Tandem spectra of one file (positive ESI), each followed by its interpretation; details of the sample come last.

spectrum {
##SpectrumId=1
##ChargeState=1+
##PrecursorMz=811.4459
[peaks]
(67.0546, 320) "C5H7+"
(81.0701, 400) "C6H9+"
(87.0442, 481) "C4H7O2+"
(89.0598, 999) "C4H9O2+"
(91.0543, 333) "C7H7+"
(93.0700, 374) "C7H9+"
(95.0856, 329) "C7H11+"
(105.0700, 268) "C8H9+"
(131.0860, 330) "C10H11+"
(133.0861, 516)
}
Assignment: Level 4: C42H66O15 | [M+H]+. tR 449 s.

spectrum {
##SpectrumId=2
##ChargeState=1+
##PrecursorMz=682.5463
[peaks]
(59.0495, 168) "C3H7O+"
(89.0596, 166)
(133.0857, 99)
(143.1066, 120) "C8H15O2+"
(283.2629, 98) "C18H35O2+"
(284.2660, 85)
(339.3257, 999) "C22H43O2+"
(340.3287, 90)
}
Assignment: Ion C36H76NO10+, likely [M+NH4]+ of C36H72O10; structure open. tR 549 s.
Possible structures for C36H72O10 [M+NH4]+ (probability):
0.20 CCCCCCCCCCCCCCCCCCCC(=O)OCCOCCOCCOCCOCCOCCOCCOCCO (in silico)
0.04 CCCCCCCCC=CCCCCCCCCOCCOCCOCCOCCOCCOCCOCCOCCOCCO
0.76 none of these

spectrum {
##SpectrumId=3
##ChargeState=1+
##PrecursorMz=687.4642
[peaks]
(67.0546, 343) "C5H7+"
(81.0700, 654) "C6H9+"
(95.0855, 776) "C7H11+"
(109.1012, 507) "C8H13+"
(121.1011, 419)
(123.1171, 378) "C9H15+"
(135.1172, 378) "C10H15+"
(149.1324, 284) "C11H17+"
(371.3678, 595) "C27H47+"
(687.4669, 999) "C35H68NaO11+ (precursor)"
}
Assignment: Ion C35H68NaO11+, likely [M+Na]+ of C35H68O11; structure open. This ion alone may not settle the call. tR 533 s.

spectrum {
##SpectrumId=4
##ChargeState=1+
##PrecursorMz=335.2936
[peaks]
(67.0544, 545) "C5H7+"
(81.0701, 999) "C6H9+"
(83.0855, 123) "C6H11+"
(90.9765, 693)
(95.0855, 984) "C7H11+"
(109.1012, 555) "C8H13+"
(123.1167, 266) "C9H15+"
(158.9637, 248)
(271.2419, 127) "C20H31+ (C2H8O2 lost)"
(289.2513, 252) "C20H33O+ (C2H6O lost)"
}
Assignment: The ion is C22H39O2+. tR 543 s.

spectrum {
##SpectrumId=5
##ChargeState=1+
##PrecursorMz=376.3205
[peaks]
(121.0648, 999) "C8H9O+"
(138.0913, 351) "C8H12NO+"
(376.3209, 188) "C24H42NO2+ (precursor)"
}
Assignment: Level 2: C24H41NO2 | [M+H]+ | CCCCCCCCCCCCCCCC(=O)NCCc1ccc(O)cc1 Branching and double-bond position are not determined by this spectrum. tR 470 s.

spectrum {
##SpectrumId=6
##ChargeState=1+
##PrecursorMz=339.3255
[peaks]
(57.0703, 708) "C4H9+"
(69.0702, 896) "C5H9+"
(81.0700, 822) "C6H9+"
(83.0856, 940) "C6H11+"
(95.0855, 821) "C7H11+"
(97.1012, 999) "C7H13+"
(121.1011, 899)
(135.1167, 866) "C10H15+"
(275.2727, 928) "C20H35+ (C2H8O2 lost)"
(293.2833, 688) "C20H37O+ (C2H6O lost)"
}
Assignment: Ion C22H43O2+, likely [M+H]+ of C22H42O2; structure open. tR 521 s.

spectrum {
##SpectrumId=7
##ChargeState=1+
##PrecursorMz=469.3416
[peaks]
(130.0651, 59) "C9H8N+"
(146.0600, 124) "C9H8NO+"
(159.0917, 393) "C10H11N2+"
(188.0706, 999) "C11H10NO2+"
(189.0738, 51)
(205.0972, 364) "C11H13N2O2+"
}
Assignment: Ion C29H45N2O3+, likely [M+H]+ of C29H44N2O3; structure open. tR 475 s.

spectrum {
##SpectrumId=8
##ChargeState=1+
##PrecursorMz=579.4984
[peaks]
(59.0496, 999) "C3H7O+"
(69.0702, 569) "C5H9+"
(81.0699, 386) "C6H9+"
(83.0857, 613) "C6H11+"
(95.0856, 462) "C7H11+"
(97.1012, 682) "C7H13+"
(109.1012, 326) "C8H13+"
(111.1169, 426) "C8H15+"
(245.2264, 479) "C18H29+"
(263.2366, 464) "C18H31O+"
}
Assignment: Tentative composition C36H67O5+. This ion alone may not settle the call. tR 563 s.

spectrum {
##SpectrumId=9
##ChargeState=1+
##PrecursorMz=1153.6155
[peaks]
(67.0545, 918) "C5H7+"
(79.0544, 890) "C6H7+"
(81.0700, 984) "C6H9+"
(91.0542, 999) "C7H7+"
(93.0699, 961) "C7H9+"
(95.0856, 806) "C7H11+"
(105.0698, 658) "C8H9+"
(119.0856, 709) "C9H11+"
(131.0856, 789) "C10H11+"
(145.1010, 609) "C11H13+"
}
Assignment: C59H93O22+ fits the precursor and fragments; [M+H]+ of C59H92O22. Structure not assigned. tR 476 s.

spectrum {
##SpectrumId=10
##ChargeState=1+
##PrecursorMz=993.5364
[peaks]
(67.0546, 757) "C5H7+"
(79.0543, 703) "C6H7+"
(81.0700, 797) "C6H9+"
(89.0597, 815) "C4H9O2+"
(91.0542, 860) "C7H7+"
(93.0699, 999) "C7H9+"
(95.0856, 748) "C7H11+"
(105.0698, 617) "C8H9+"
(119.0855, 591) "C9H11+"
(131.0856, 604) "C10H11+"
}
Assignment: Formula C52H80O18 ([M+H]+), rings plus double bonds: 13. No structure assigned. tR 476 s.

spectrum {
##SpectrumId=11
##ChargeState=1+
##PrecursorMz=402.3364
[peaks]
(121.0647, 999) "C8H9O+"
(138.0913, 325) "C8H12NO+"
(402.3367, 225) "C26H44NO2+ (precursor)"
}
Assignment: Ion C26H44NO2+, likely [M+H]+ of C26H43NO2; structure open. tR 478 s.

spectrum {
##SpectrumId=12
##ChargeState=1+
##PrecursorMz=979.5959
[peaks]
(67.0545, 991) "C5H7+"
(79.0544, 540) "C6H7+"
(81.0700, 999) "C6H9+"
(89.0599, 652) "C4H9O2+"
(91.0541, 556) "C7H7+"
(93.0698, 655) "C7H9+"
(95.0854, 965) "C7H11+"
(107.0856, 465) "C8H11+"
(109.1013, 433) "C8H13+"
(121.1010, 679)
}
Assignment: Best formula C48H86N2O18 as [M+H]+; not identified further. tR 530 s.

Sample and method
Sample origin: Homo sapiens
Mass spectrometer: Q Exactive
Study design: Untargeted metabolomics of stool from healthy participants, part of a study of eating behavior development.
Sample metadata: method: C18 RP-UHPLC, Q Exactive, positive mode; clinical group: healthy; material: stool; extract: ethanol-water (9:1)
Title: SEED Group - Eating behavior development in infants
